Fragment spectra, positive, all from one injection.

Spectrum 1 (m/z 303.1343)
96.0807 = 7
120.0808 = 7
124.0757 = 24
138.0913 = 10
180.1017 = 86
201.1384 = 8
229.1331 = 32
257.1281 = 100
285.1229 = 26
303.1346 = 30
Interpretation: Composition C16H19N2O4+; not identified further. RT = 4.6 min.
Annotated peaks: 96.0807 = C6H10N+ | 120.0808 = C8H10N+ (C8H9NO4 lost) | 124.0757 = C7H10NO+ (C9H9NO3 lost) | 138.0913 = C8H12NO+ (C8H7NO3 lost) | 180.1017 = C10H14NO2+ (C6H5NO2 lost) | 201.1384 = C13H17N2+ (C3H2O4 lost) | 229.1331 = C14H17N2O+ (C2H2O3 lost) | 257.1281 = C15H17N2O2+ (CH2O2 lost) | 285.1229 = C16H17N2O3+ (H2O lost) | 303.1346 = C16H19N2O4+ (precursor)

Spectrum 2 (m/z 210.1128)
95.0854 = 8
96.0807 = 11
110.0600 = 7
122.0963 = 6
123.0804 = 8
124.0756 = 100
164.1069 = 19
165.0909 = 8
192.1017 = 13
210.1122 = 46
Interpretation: C11H16NO3+; most likely C11H15NO3 as [M+H]+. No structure assigned. RT = 4.7 min.
Annotated peaks: 95.0854 = C7H11+ (C4H5NO3 lost) | 96.0807 = C6H10N+ (C5H6O3 lost) | 110.0600 = C6H8NO+ (C5H8O2 lost) | 122.0963 = C8H12N+ (C3H4O3 lost) | 123.0804 = C8H11O+ (C3H5NO2 lost) | 124.0756 = C7H10NO+ (C4H6O2 lost) | 164.1069 = C10H14NO+ (CH2O2 lost) | 165.0909 = C10H13O2+ (CH3NO lost) | 192.1017 = C11H14NO2+ (H2O lost) | 210.1122 = C11H16NO3+ (precursor)

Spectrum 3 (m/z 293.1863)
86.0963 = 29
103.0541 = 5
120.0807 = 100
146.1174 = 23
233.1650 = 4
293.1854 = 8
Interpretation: C16H25N2O3+; most likely C16H24N2O3 as [M+H]+. No structure assigned. Class: Carboxylic acids and derivatives. RT = 4.7 min.
Possible structures for C16H24N2O3 [M+H]+ (probability): COC(=O)C(CC(C)C)NC(=O)C(N)Cc1ccccc1 0.46 | COC(=O)C(Cc1ccccc1)NC(=O)C(N)CC(C)C 0.07 | CCC(C)C(NC(=O)C(N)Cc1ccccc1)C(=O)OC (in silico) 0.03 | something else 0.44
Annotated peaks: 86.0963 = C5H12N+ | 103.0541 = C8H7+ (C8H18N2O3 lost) | 120.0807 = C8H10N+ (C8H15NO3 lost) | 146.1174 = C7H16NO2+ (C9H9NO lost) | 233.1650 = C14H21N2O+ (C2H4O2 lost) | 293.1854 = C16H25N2O3+ (precursor)

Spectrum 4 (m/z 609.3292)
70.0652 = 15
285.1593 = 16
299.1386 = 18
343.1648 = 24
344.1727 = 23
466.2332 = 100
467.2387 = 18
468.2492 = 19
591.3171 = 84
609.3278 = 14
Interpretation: C33H45N4O7+; most likely C33H44N4O7 as [M+H]+. No structure assigned. RT = 4.7 min.
Annotated peaks: 70.0652 = C4H8N+ | 285.1593 = C17H21N2O2+ | 299.1386 = C17H19N2O3+ | 343.1648 = C19H23N2O4+ | 344.1727 = C19H24N2O4+• | 466.2332 = C26H32N3O5+ (C7H13NO2 lost) | 468.2492 = C26H34N3O5+ (C7H11NO2 lost) | 591.3171 = C33H43N4O6+ (H2O lost) | 609.3278 = C33H45N4O7+ (precursor)

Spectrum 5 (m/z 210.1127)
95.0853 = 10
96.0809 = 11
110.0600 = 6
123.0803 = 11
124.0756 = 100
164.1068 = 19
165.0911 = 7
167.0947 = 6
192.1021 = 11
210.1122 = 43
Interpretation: C11H16NO3+; most likely C11H15NO3 as [M+H]+. No structure assigned. RT = 4.7 min.
Annotated peaks: 95.0853 = C7H11+ (C4H5NO3 lost) | 96.0809 = C6H10N+ (C5H6O3 lost) | 110.0600 = C6H8NO+ (C5H8O2 lost) | 123.0803 = C8H11O+ (C3H5NO2 lost) | 124.0756 = C7H10NO+ (C4H6O2 lost) | 164.1068 = C10H14NO+ (CH2O2 lost) | 165.0911 = C10H13O2+ (CH3NO lost) | 192.1021 = C11H14NO2+ (H2O lost) | 210.1122 = C11H16NO3+ (precursor)

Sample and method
Species: Mus musculus
Acquired on: Q Exactive
Study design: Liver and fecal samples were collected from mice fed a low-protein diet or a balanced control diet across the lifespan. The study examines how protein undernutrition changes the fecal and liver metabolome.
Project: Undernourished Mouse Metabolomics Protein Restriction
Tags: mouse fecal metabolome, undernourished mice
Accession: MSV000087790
